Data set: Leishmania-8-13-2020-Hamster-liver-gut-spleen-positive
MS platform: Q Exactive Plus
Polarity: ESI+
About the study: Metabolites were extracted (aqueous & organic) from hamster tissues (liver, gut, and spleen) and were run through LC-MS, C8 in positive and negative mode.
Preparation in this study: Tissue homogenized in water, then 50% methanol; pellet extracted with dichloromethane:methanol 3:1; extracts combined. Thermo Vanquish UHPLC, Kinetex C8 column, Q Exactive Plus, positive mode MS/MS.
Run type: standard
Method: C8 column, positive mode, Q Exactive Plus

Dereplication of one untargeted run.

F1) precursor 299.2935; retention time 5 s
299.2942|100(C19H39O2+ precursor) 97.1018|11(C7H13+) 95.0859|20(C7H11+) 85.1015|13(C6H13+) 83.0860|21(C6H11+) 81.0704|21(C6H9+) 71.0862|16(C5H11+) 69.0704|19(C5H9+) 57.0706|41(C4H9+) 55.0549|13(C4H7+)
Call: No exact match. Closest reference: Methyl heptadecanoate, CCCCCCCCCCCCCCCCC(=O)OC ([M+H]+ 285.2788), shifted by +14.0157 (+CH2). (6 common, 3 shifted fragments) That gives C19H38O2 ([M+H]+). Likely change: one more CH2 (methylated form or homolog). The formula is firmer than the structure.

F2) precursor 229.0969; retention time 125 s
229.0970|100(C13H13N2O2+ precursor) 211.0865|63(C13H11N2O+) 201.0657|3(C11H9N2O2+) 200.0707|14(C12H10NO2+) 185.0835|4 183.0552|10(C11H7N2O+)
Call: Ion C13H13N2O2+, likely [M+H]+ of C13H12N2O2; structure open.
Ranked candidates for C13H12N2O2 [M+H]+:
- O=c1c(C=NO)cc2cccc3c2n1CCC3, p=0.50
- O=c1cc(C=NO)c2cccc3c2n1CCC3, p=0.04
- none of these, p=0.46

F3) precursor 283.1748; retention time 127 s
283.1755|16(C12H27O7+ precursor) 177.1120|13(C8H17O4+) 133.0860|45(C6H13O3+) 89.0601|100(C4H9O2+) 84.0814|9 81.0704|7(C6H9+) 70.0658|8 69.0704|7(C5H9+) 57.0706|8(C4H9+) 55.0549|6(C4H7+)
Call: Hexaethylene glycol, OCCOCCOCCOCCOCCOCCO; C12H26O7, [M+H]+. No standard was run. Class: Organooxygen compounds.
Ranked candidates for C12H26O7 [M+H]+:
- Hexaethylene glycol, OCCOCCOCCOCCOCCOCCO, p=0.92
- none of these, p=0.08

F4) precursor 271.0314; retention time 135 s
271.0315|24(C9H11N4O2S2+ precursor) 156.0113|100(C6H6NO2S+) 116.0279|3(C3H6N3S+) 110.0603|8(C6H8NO+) 108.0447|64(C6H6NO+) 92.0499|38(C6H6N+) 68.0501|8(C4H6N+) 65.0392|9(C5H5+)
Call: C9H10N4O2S2, seen as [M+H]+. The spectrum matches sulfamethizole, c1cc(N)ccc1S(=O)(=O)Nc1nnc(C)s1 (MSI level 2).

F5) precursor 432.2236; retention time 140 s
262.1182|46 245.0917|50 159.0916|100(C10H11N2+) 144.0806|32(C10H10N+) 143.1176|19(C7H15N2O+) 132.0809|24(C9H10N+) 110.0715|21(C5H8N3+) 86.0969|58(C5H12N+) 84.0812|20(C5H10N+) 70.0657|23(C4H8N+)
Call: Ion C21H30N5O5+, likely [M+H]+ of C21H29N5O5; structure open. Class: Polypeptides.

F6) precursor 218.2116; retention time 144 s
218.2113|100(C12H28NO2+ precursor) 200.2014|5(C12H26NO+) 176.9712|11 153.9377|3 128.9509|5 106.0864|7 88.0760|15 71.0860|3(C5H11+) 70.0657|6 57.0706|4(C4H9+)
Call: Composition C12H28NO2+; not identified further.

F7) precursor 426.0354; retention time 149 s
426.0359|29(C15H16N5O4S3+ precursor) 329.0255|54(C10H11N5O4S2+•) 311.0162|5(C12H11N2O4S2+) 183.0918|5 156.0805|9(C11H10N+) 156.0113|100(C6H6NO2S+) 116.0279|9(C3H6N3S+) 108.0447|40(C6H6NO+) 92.0499|13(C6H6N+) 68.0501|7(C4H6N+)
Call: Ion C15H16N5O4S3+, likely [M+H]+ of C15H15N5O4S3; structure open. Class: Benzene and substituted derivatives.
Ranked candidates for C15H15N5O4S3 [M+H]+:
- Cc1nnc(NS(=O)(=O)c2ccc(NS(=O)(=O)c3ccc(N)cc3)cc2)s1 (in silico), p=0.22
- none of these, p=0.78

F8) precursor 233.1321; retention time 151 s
233.1320|100(C18H17+ precursor) 218.1087|21(C17H14+•) 205.1010|13(C16H13+) 204.0932|9(C16H12+•) 203.0854|10(C16H11+) 191.0854|19(C15H11+) 155.0854|9(C12H11+) 117.0700|19(C9H9+) 105.0701|27(C8H9+) 91.0546|56(C7H7+)
Call: Composition C18H17+; not identified further.

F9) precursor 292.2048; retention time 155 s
292.2054|100(C21H26N+ precursor) 233.1322|20(C18H17+) 218.1087|9(C17H14+•) 205.1010|11(C16H13+) 191.0855|19(C15H11+) 179.0857|6(C14H11+) 155.0854|7(C12H11+) 117.0701|26(C9H9+) 105.0702|29(C8H9+) 91.0546|30(C7H7+)
Call: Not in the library, but it fragments like Maprotiline (CNCCCC12CCC(c3ccccc31)c1ccccc12) offset by +14.0157 = +CH2. 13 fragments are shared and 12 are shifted. Likely C21H25N, observed as [M+H]+. Suggests one more CH2 (methylated form or homolog). The link is tentative.

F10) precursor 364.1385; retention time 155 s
346.1279|28 318.1323|9 218.1174|100(C13H16NO2+) 217.1095|12(C13H15NO2+•) 216.1021|4(C13H14NO2+) 190.1226|10(C12H16NO+) 189.1149|4 162.0912|19(C10H12NO+) 70.0657|3
Call: Ion C18H22NO7+, likely [M+H]+ of C18H21NO7; structure open.

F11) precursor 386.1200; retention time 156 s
386.1203|52(C18H21NNaO7+ precursor) 368.1102|24(C18H19NNaO6+) 240.0992|100(C13H15NNaO2+) 231.1236|14 229.1086|51(C11H17O5+) 141.0157|17(C4H6NaO4+) 110.0714|15 86.0969|23(C5H12N+) 84.0811|23(C5H10N+) 70.0656|17(C4H8N+)
Call: Composition C18H21NNaO7+; not identified further. This ion alone may not settle the call.

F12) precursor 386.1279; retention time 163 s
386.1275|100(C18H20N5O3S+ precursor) 231.1237|21(C12H15N4O+) 230.1159|13(C12H14N4O+•) 229.1081|66(C12H13N4O+) 215.0924|6(C11H11N4O+) 214.0845|5 157.0481|5 156.0113|6(C6H6NO2S+) 108.0447|9(C6H6NO+) 106.0654|10(C7H8N+)
Call: Level 3: related to the [M+H]+ ion of Sulfapyrazole, Cc1cc(NS(=O)(=O)c2ccc(N)cc2)n(-c2ccccc2)n1, with +C2H3NO (+57.0215 Da). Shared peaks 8, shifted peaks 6. So [M+H]+ of C18H19N5O3S. The formula is firmer than the structure.

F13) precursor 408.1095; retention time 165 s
408.1095|100(C18H19N5NaO3S+ precursor) 382.3555|5 129.1023|8(C6H13N2O+) 120.0811|8(C8H10N+) 110.0715|11(C5H8N3+) 86.0969|28(C5H12N+) 84.0813|13(C5H10N+) 72.0815|15(C4H10N+) 70.0658|16(C4H8N+) 70.0269|13(CH5NNaO+)
Call: Ion C18H19N5NaO3S+, likely [M+Na]+ of C18H19N5O3S; structure open. This ion alone may not settle the call.

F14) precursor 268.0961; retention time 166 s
268.0963|100(C16H14NO3+ precursor) 240.1016|1(C15H14NO2+) 212.1069|27(C14H14NO+) 196.1122|1 184.1120|30(C13H14N+)
Call: Composition C16H14NO3+; not identified further. Class: Coumarins and derivatives.
Ranked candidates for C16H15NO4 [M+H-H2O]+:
- Coumarin 343, O=C(O)c1cc2cc3c4c(c2oc1=O)CCCN4CCC3, p=0.30
- none of these, p=0.70

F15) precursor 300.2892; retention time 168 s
300.2898|100(C18H38NO2+ precursor) 282.2787|70(C18H36NO+) 268.0967|23 120.0809|31 95.0860|16(C7H11+) 81.0705|20(C6H9+) 71.0497|22(C4H7O+) 70.0658|14 67.0548|14(C5H7+) 57.0705|14(C4H9+)
Call: Composition C18H38NO2+; not identified further.

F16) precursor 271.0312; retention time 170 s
271.0314|27(C9H11N4O2S2+ precursor) 156.0113|100(C6H6NO2S+) 116.0278|6(C3H6N3S+) 110.0603|9(C6H8NO+) 108.0447|58(C6H6NO+) 92.0499|22(C6H6N+) 68.0501|10(C4H6N+) 65.0392|8(C5H5+)
Call: Putatively sulfamethizole (C9H10N4O2S2, [M+H]+): Cc1nnc(NS(=O)(=O)c2ccc(N)cc2)s1

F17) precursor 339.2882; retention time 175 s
339.2888|100(C21H39O3+ precursor) 97.1014|10(C7H13+) 95.0859|15(C7H11+) 93.0702|10(C7H9+) 83.0860|20(C6H11+) 81.0704|15(C6H9+) 69.0705|29(C5H9+) 67.0548|15(C5H7+) 57.0342|10(C3H5O+) 55.0549|20(C4H7+)
Call: Ion C21H39O3+, likely [M+H-H2O]+ of C21H40O4; structure open. Class: Glycerolipids.

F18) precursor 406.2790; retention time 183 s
361.2239|8(C18H33O7+) 259.1530|48 185.0809|66(C9H13O4+) 184.0737|16(C9H12O4+•) 157.0130|8(C6H5O5+) 129.0183|100(C5H5O4+) 86.0971|14 84.0814|16 72.0813|7 70.0658|25
Call: Composition C20H40NO7+; not identified further. Class: Carboxylic acids and derivatives.

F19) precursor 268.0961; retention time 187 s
268.0963|100(C16H14NO3+ precursor) 240.1014|1 212.1068|29(C14H14NO+) 184.1120|32(C13H14N+)
Call: Composition C16H14NO3+; not identified further. Class: Coumarins and derivatives. Possibly formed in the source.

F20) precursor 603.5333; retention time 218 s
603.5342|100(C39H71O4+ precursor) 109.1013|18(C8H13+) 95.0859|45(C7H11+) 83.0860|14(C6H11+) 81.0704|52(C6H9+) 71.0861|18(C5H11+) 69.0705|19(C5H9+) 67.0549|50(C5H7+) 57.0706|27(C4H9+) 55.0550|14(C4H7+)
Call: Composition C39H71O4+; not identified further. Class: Glycerolipids.

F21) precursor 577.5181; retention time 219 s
577.5175|100(C37H69O4+ precursor) 109.1014|13(C8H13+) 95.0859|34(C7H11+) 83.0860|20(C6H11+) 81.0704|28(C6H9+) 71.0860|19(C5H11+) 69.0704|25(C5H9+) 67.0549|28(C5H7+) 57.0706|31(C4H9+) 55.0550|22(C4H7+)
Call: Composition C37H69O4+; not identified further. Class: Glycerolipids.

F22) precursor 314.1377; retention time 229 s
286.1070|42(C16H16NO4+) 268.0965|100(C16H14NO3+) 212.1071|16(C14H14NO+) 184.1117|8(C13H14N+)
Call: Coumarin 314, CCOC(=O)c1cc2cc3c4c(c2oc1=O)CCCN4CCC3; C18H19NO4, [M+H]+. No standard was run.
Ranked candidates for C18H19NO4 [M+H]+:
- Coumarin 314, CCOC(=O)c1cc2cc3c4c(c2oc1=O)CCCN4CCC3, p=0.90
- none of these, p=0.10

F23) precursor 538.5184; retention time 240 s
520.5075|15 282.2773|10 264.2682|100(C18H34N+) 252.2684|8(C17H34N+) 96.0812|3 93.0704|4(C7H9+) 82.0655|15(C5H8N+) 79.0548|6 67.0548|6(C5H7+) 56.0502|5(C3H6N+)
Call: Cer 18:1;O2/16:0, C34H67NO3, [M+H]+ (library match). Belongs to ceramide.

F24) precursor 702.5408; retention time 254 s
364.2591|24 339.2891|100(C21H39O3+) 313.2730|44 184.0735|22(C5H15NO4P+) 95.0861|21(C7H11+) 83.0860|25(C6H11+) 81.0705|26(C6H9+) 69.0706|31(C5H9+) 67.0549|29(C5H7+) 55.0550|23(C4H7+)
Call: Composition C39H77NO7P+; not identified further. Class: Glycerophospholipids.

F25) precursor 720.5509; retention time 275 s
605.5496|87 579.5301|21 184.0733|100(C5H15NO4P+) 95.0859|17(C7H11+) 86.0969|32 81.0704|26(C6H9+) 71.0860|22(C5H11+) 69.0704|23(C5H9+) 67.0548|21(C5H7+) 57.0706|29(C4H9+)
Call: Composition C39H79NO8P+; not identified further. Class: Glycerophospholipids.

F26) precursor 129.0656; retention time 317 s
129.0660|42(C5H9N2O2+ precursor) 112.0951|47 84.0813|24 84.0448|100(C4H6NO+) 83.0690|12 83.0608|66(C4H7N2+) 71.0691|20 70.0656|19(C4H8N+) 60.0452|42(C2H6NO+) 59.0611|73(C2H7N2+)
Call: Composition C5H9N2O2+; not identified further. Class: Carboxylic acids and derivatives.
Ranked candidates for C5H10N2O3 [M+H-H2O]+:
- Glutamine, NC(=O)CCC(N)C(=O)O, p=0.31
- 2-acetamido-3-aminopropanoic acid, CC(=O)NC(CN)C(=O)O, p=0.14
- CC(=O)NCC(N)C(=O)O, p=0.06
- none of these, p=0.49

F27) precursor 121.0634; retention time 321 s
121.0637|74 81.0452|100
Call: Not annotated.

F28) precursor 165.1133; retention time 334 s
165.1135|92(C8H13N4+ precursor) 148.0868|100(C8H10N3+) 124.0870|68(C6H10N3+) 122.0712|7(C6H8N3+) 107.0606|92(C6H7N2+) 83.0608|70(C4H7N2+) 83.0244|4 66.0344|11(C4H4N+) 59.0611|14(C2H7N2+)
Call: Composition C8H13N4+; not identified further.

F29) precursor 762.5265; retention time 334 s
577.5180|100 184.0733|72 124.9998|17 95.0858|26(C7H11+) 86.0969|20 83.0860|15(C6H11+) 81.0704|20(C6H9+) 69.0705|16(C5H9+) 67.0548|18(C5H7+) 57.0706|24(C4H9+)
Call: phosphatidylserine; PS 34:1; C40H76NO10P; [M+H]+.

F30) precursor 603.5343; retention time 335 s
603.5336|100(C39H71O4+ precursor) 109.1013|15(C8H13+) 95.0858|38(C7H11+) 83.0860|13(C6H11+) 81.0704|47(C6H9+) 79.0547|13(C6H7+) 71.0861|17(C5H11+) 69.0704|17(C5H9+) 67.0548|48(C5H7+) 57.0706|26(C4H9+)
Call: Ion C39H71O4+, likely [M+H-H2O]+ of C39H72O5; structure open. Class: Glycerolipids.

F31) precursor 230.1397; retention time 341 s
230.1398|100(C12H16N5+ precursor) 189.1127|6 149.0822|4(C7H9N4+) 148.0868|12(C8H10N3+) 124.0872|15(C6H10N3+) 120.9649|3 107.0605|7(C6H7N2+) 86.0968|3(C5H12N+) 82.0656|4(C5H8N+) 72.0813|4(C4H10N+)
Call: Composition C12H16N5+; not identified further.
